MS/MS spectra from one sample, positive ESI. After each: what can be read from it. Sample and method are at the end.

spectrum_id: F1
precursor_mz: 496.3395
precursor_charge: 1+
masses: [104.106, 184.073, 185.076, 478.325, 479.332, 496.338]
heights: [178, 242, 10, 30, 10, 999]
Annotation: lysophosphatidylcholine; LPC 16:0; C24H50NO7P; [M+H]+. The spectrum gives chain length, not branching or attachment site. Retention time: 6.3 min.
Assigned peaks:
496.338 precursor
478.325 C24H49NO6P+ (H2O lost)
104.106 C5H14NO+

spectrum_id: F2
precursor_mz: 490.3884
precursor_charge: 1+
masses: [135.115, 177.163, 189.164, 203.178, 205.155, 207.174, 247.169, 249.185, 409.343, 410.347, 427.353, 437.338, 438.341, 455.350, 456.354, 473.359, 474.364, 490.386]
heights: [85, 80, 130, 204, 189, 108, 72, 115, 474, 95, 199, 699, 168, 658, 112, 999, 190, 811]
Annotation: Likely formula C30H48O4 ([M+NH4]+, ion C30H52NO4+). Retention time: 6.6 min.
Possible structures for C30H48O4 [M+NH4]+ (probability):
Maslinic acid, CC1(C)CCC2(C(=O)O)CCC3(C)C(=CCC4C5(C)CC(O)C(O)C(C)(C)C5CCC43C)C2C1: 0.08
Corosolic acid, CC1CCC2(C(=O)O)CCC3(C)C(=CCC4C5(C)CC(O)C(O)C(C)(C)C5CCC43C)C2C1C: 0.03
not listed: 0.89
Assigned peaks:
490.386 precursor
473.359 C30H49O4+ (NH3 lost)
455.350 C30H47O3+ (H2O + NH3 lost)
437.338 C30H45O2+ (2 H2O + NH3 lost)
427.353 C29H47O2+ (CH5NO2 lost)
409.343 C29H45O+ (CH7NO3 lost)
203.178 C15H23+
177.163 C13H21+
135.115 C10H15+

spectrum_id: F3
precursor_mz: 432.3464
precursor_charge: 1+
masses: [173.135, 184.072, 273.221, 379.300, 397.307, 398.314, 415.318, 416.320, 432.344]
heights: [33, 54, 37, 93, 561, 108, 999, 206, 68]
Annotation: Likely formula C27H42O3 ([M+NH4]+, ion C27H46NO3+). Retention time: 6.6 min.
Assigned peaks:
432.344 precursor
415.318 C27H43O3+ (NH3 lost)
397.307 C27H41O2+ (H2O + NH3 lost)

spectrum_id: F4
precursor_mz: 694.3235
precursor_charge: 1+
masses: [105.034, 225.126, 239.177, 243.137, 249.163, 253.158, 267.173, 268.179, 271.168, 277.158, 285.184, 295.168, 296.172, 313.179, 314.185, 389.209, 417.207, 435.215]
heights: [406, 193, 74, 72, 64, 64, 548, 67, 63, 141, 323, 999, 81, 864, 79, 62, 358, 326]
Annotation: Likely formula C38H44O11 ([M+NH4]+, ion C38H48NO11+). Retention time: 6.2 min.
Assigned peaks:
435.215 C27H31O5+
389.209 C26H29O3+
313.179 C20H25O3+
295.168 C20H23O2+
285.184 C19H25O2+
277.158 C20H21O+
271.168 C18H23O2+
267.173 C19H23O+
253.158 C18H21O+
249.163 C19H21+
243.137 C16H19O2+
239.177 C18H23+
225.126 C16H17O+

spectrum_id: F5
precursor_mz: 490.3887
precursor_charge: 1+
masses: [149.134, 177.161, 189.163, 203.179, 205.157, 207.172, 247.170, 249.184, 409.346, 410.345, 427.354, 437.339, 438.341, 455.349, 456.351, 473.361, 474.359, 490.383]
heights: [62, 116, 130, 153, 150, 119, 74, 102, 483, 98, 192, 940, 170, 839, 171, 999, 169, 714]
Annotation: The ion is C30H52NO4+. Retention time: 6.6 min.
Assigned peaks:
490.383 precursor
473.361 C30H49O4+ (NH3 lost)
455.349 C30H47O3+ (H2O + NH3 lost)
437.339 C30H45O2+ (2 H2O + NH3 lost)
427.354 C29H47O2+ (CH5NO2 lost)
409.346 C29H45O+ (CH7NO3 lost)
249.184 C16H25O2+
205.157 C14H21O+
203.179 C15H23+
189.163 C14H21+

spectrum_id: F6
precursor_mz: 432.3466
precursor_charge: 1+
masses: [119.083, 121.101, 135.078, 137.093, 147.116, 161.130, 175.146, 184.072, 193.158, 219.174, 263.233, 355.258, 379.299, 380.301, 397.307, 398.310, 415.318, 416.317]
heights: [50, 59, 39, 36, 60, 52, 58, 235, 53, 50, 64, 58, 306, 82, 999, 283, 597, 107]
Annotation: The ion is C27H46NO3+. Another ion of the same compound would help confirm this. Retention time: 6.4 min.
Assigned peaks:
415.318 C27H43O3+ (NH3 lost)
397.307 C27H41O2+ (H2O + NH3 lost)
219.174 C15H23O+
193.158 C13H21O+
175.146 C13H19+
147.116 C11H15+

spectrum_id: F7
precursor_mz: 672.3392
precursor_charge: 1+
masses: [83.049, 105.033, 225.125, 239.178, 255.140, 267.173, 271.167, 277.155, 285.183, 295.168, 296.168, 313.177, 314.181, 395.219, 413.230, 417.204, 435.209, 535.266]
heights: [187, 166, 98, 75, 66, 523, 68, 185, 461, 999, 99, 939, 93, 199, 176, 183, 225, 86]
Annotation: The ion is C36H50NO11+. Retention time: 6.1 min.
Assigned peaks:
535.266 C32H39O7+ (C4H11NO4 lost)
435.209 C19H33NO10+•
417.204 C27H29O4+
413.230 C25H33O5+
395.219 C25H31O4+
313.177 C20H25O3+
296.168 C12H26NO7+
295.168 C20H23O2+
285.183 C19H25O2+
271.167 C18H23O2+
267.173 C19H23O+
239.178 C18H23+
225.125 C16H17O+
105.033 C7H5O+
83.049 C5H7O+

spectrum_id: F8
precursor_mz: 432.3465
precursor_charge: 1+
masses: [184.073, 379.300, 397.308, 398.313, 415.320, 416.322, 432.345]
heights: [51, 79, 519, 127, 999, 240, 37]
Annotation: Likely formula C27H42O3 ([M+NH4]+, ion C27H46NO3+). Retention time: 6.6 min.
Assigned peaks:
432.345 precursor
415.320 C27H43O3+ (NH3 lost)
397.308 C27H41O2+ (H2O + NH3 lost)

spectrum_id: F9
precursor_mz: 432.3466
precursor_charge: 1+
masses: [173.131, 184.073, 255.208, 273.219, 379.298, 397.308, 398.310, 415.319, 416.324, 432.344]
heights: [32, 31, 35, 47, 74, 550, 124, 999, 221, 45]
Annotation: The ion is C27H46NO3+. Retention time: 6.7 min.
Assigned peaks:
432.344 precursor
415.319 C27H43O3+ (NH3 lost)
397.308 C27H41O2+ (H2O + NH3 lost)
379.298 C27H39O+ (2 H2O + NH3 lost)
273.219 C19H29O+ (C8H17NO2 lost)

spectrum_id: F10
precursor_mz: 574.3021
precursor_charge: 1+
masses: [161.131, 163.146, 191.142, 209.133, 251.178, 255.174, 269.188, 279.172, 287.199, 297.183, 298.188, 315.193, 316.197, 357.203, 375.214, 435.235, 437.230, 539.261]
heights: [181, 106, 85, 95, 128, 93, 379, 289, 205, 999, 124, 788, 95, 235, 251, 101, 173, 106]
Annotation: Likely formula C31H40O9 ([M+NH4]+, ion C31H44NO9+). Retention time: 6.1 min.
Assigned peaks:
539.261 C31H39O8+ (H2O + NH3 lost)
437.230 C27H33O5+ (C4H11NO4 lost)
435.235 C24H35O7+ (C7H9NO2 lost)
375.214 C22H31O5+ (C9H13NO4 lost)
357.203 C22H29O4+
315.193 C20H27O3+
297.183 C20H25O2+
287.199 C19H27O2+
279.172 C20H23O+
269.188 C19H25O+
255.174 C18H23O+
251.178 C19H23+
191.142 C13H19O+

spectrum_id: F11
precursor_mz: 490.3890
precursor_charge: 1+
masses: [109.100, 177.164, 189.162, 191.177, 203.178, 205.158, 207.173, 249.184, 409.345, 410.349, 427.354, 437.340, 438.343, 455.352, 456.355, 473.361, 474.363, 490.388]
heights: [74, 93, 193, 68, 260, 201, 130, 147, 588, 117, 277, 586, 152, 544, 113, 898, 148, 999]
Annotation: Likely formula C30H48O4 ([M+NH4]+, ion C30H52NO4+). Retention time: 6.5 min.
Possible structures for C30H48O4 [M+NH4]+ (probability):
Maslinic acid, CC1(C)CCC2(C(=O)O)CCC3(C)C(=CCC4C5(C)CC(O)C(O)C(C)(C)C5CCC43C)C2C1: 0.08
Corosolic acid, CC1CCC2(C(=O)O)CCC3(C)C(=CCC4C5(C)CC(O)C(O)C(C)(C)C5CCC43C)C2C1C: 0.03
not listed: 0.89
Assigned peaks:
490.388 precursor
473.361 C30H49O4+ (NH3 lost)
437.340 C30H45O2+ (2 H2O + NH3 lost)
427.354 C29H47O2+ (CH5NO2 lost)
409.345 C29H45O+ (CH7NO3 lost)
249.184 C16H25O2+
207.173 C14H23O+
203.178 C15H23+
189.162 C14H21+
109.100 C8H13+

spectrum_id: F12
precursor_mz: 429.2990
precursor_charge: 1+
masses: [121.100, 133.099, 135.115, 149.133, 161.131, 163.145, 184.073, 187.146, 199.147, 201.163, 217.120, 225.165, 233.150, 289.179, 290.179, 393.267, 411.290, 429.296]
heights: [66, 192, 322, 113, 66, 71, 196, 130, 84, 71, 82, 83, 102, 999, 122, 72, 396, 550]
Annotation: The ion is C27H41O4+. Retention time: 6.1 min.
Assigned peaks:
429.296 precursor
289.179 C18H25O3+ (C9H16O lost)
217.120 C14H17O2+
201.163 C15H21+
199.147 C15H19+
187.146 C14H19+
184.073 C9H12O4+•
135.115 C10H15+

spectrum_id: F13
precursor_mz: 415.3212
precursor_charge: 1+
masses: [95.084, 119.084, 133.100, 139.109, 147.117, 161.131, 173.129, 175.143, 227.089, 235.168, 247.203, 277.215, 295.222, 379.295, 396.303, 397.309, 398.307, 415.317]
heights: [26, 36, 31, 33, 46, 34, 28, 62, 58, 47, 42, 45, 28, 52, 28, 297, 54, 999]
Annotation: The ion is C27H43O3+. Retention time: 6.6 min.
Assigned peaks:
415.317 precursor
397.309 C27H41O2+ (H2O lost)
277.215 C18H29O2+ (C9H14O lost)
247.203 C17H27O+ (C10H16O2 lost)
235.168 C15H23O2+ (C12H20O lost)
147.117 C11H15+
133.100 C10H13+
95.084 C7H11+

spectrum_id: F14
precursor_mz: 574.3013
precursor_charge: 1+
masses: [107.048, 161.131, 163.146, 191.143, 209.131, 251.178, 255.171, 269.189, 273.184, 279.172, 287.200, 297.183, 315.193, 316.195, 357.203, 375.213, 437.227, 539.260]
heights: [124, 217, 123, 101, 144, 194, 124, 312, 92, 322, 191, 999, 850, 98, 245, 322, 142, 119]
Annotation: Likely formula C31H40O9 ([M+NH4]+, ion C31H44NO9+). Retention time: 6.1 min.
Assigned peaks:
539.260 C31H39O8+ (H2O + NH3 lost)
375.213 C22H31O5+ (C9H13NO4 lost)
357.203 C22H29O4+
315.193 C20H27O3+
297.183 C20H25O2+
287.200 C19H27O2+
279.172 C20H23O+
273.184 C18H25O2+
269.189 C19H25O+
251.178 C19H23+
209.131 C16H17+
191.143 C13H19O+
163.146 C12H19+
107.048 C7H7O+

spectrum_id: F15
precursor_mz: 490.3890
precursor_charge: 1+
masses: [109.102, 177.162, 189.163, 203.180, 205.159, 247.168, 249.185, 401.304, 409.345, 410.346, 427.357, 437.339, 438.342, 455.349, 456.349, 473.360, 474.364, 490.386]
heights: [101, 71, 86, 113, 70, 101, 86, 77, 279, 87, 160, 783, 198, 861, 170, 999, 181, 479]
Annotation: Likely formula C30H48O4 ([M+NH4]+, ion C30H52NO4+). Retention time: 6.6 min.
Possible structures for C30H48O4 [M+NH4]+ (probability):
Maslinic acid, CC1(C)CCC2(C(=O)O)CCC3(C)C(=CCC4C5(C)CC(O)C(O)C(C)(C)C5CCC43C)C2C1: 0.08
Corosolic acid, CC1CCC2(C(=O)O)CCC3(C)C(=CCC4C5(C)CC(O)C(O)C(C)(C)C5CCC43C)C2C1C: 0.03
not listed: 0.89
Assigned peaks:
490.386 precursor
473.360 C30H49O4+ (NH3 lost)
455.349 C30H47O3+ (H2O + NH3 lost)
437.339 C30H45O2+ (2 H2O + NH3 lost)
409.345 C29H45O+ (CH7NO3 lost)
401.304 C26H41O3+ (C4H11NO lost)
247.168 C16H23O2+
189.163 C14H21+
177.162 C13H21+

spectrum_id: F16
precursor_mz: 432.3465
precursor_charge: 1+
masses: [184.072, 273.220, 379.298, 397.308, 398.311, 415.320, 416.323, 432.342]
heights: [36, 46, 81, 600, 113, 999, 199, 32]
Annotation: The ion is C27H46NO3+. Likely class: Steroids and steroid derivatives. Retention time: 6.7 min.
Assigned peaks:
432.342 precursor
415.320 C27H43O3+ (NH3 lost)
397.308 C27H41O2+ (H2O + NH3 lost)
379.298 C27H39O+ (2 H2O + NH3 lost)
273.220 C19H29O+ (C8H17NO2 lost)

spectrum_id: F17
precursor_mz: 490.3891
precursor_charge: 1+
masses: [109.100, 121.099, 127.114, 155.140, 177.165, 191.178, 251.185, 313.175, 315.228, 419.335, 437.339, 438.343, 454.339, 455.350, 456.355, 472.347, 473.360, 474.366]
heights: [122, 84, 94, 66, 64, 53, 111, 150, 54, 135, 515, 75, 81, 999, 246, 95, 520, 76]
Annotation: Likely formula C30H48O4 ([M+NH4]+, ion C30H52NO4+). Retention time: 6.4 min.
Assigned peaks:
473.360 C30H49O4+ (NH3 lost)
455.350 C30H47O3+ (H2O + NH3 lost)
437.339 C30H45O2+ (2 H2O + NH3 lost)
419.335 C26H45NO3+•
191.178 C14H23+
109.100 C8H13+

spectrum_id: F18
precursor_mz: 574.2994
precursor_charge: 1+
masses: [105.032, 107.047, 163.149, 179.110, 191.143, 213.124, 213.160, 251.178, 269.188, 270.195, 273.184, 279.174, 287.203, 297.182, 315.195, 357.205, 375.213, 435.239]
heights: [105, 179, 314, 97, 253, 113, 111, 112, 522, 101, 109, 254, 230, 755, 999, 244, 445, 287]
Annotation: The ion is C31H44NO9+. Retention time: 6.4 min.
Assigned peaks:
435.239 C27H33NO4+•
375.213 C22H31O5+ (C9H13NO4 lost)
357.205 C22H29O4+
315.195 C20H27O3+
297.182 C20H25O2+
279.174 C20H23O+
273.184 C18H25O2+
270.195 C19H26O+•
269.188 C19H25O+
251.178 C19H23+
105.032 C7H5O+

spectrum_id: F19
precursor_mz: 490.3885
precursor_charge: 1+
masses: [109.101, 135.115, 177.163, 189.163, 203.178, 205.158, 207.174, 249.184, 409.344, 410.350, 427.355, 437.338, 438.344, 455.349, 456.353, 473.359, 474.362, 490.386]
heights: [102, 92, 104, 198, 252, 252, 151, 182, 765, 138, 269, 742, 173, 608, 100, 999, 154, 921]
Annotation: The ion is C30H52NO4+. Retention time: 6.5 min.
Assigned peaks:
490.386 precursor
473.359 C30H49O4+ (NH3 lost)
455.349 C30H47O3+ (H2O + NH3 lost)
437.338 C30H45O2+ (2 H2O + NH3 lost)
427.355 C29H47O2+ (CH5NO2 lost)
409.344 C29H45O+ (CH7NO3 lost)
249.184 C16H25O2+
207.174 C14H23O+
205.158 C14H21O+
203.178 C15H23+
189.163 C14H21+
177.163 C13H21+
135.115 C10H15+
109.101 C8H13+

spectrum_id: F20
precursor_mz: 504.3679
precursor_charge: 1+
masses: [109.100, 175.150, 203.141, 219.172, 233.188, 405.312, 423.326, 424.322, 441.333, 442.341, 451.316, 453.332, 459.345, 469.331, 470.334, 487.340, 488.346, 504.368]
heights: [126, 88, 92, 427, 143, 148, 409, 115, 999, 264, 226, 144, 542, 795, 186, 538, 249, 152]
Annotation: Likely formula C30H46O5 ([M+NH4]+, ion C30H50NO5+). Retention time: 6.4 min.
Assigned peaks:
504.368 precursor
487.340 C30H47O5+ (NH3 lost)
459.345 C29H47O4+ (CH3NO lost)
451.316 C30H43O3+ (2 H2O + NH3 lost)
442.341 C29H46O3+•
441.333 C29H45O3+ (CH5NO2 lost)
405.312 C29H41O+ (CH9NO4 lost)
233.188 C16H25O+
203.141 C14H19O+
109.100 C8H13+

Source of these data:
Source: Euphorbia acanthothamnos
Mass spectrometer: maXis
Method: LC-MS/MS reverse phase C18, ESI positive, qTOF maXis II
Extract: ethyl acetate then acetonitrile
Setting: botanical garden greenhouse
Material: whole plant, pooled specimens
Dataset: Metabolomic profiles of 43 Euphorbia species
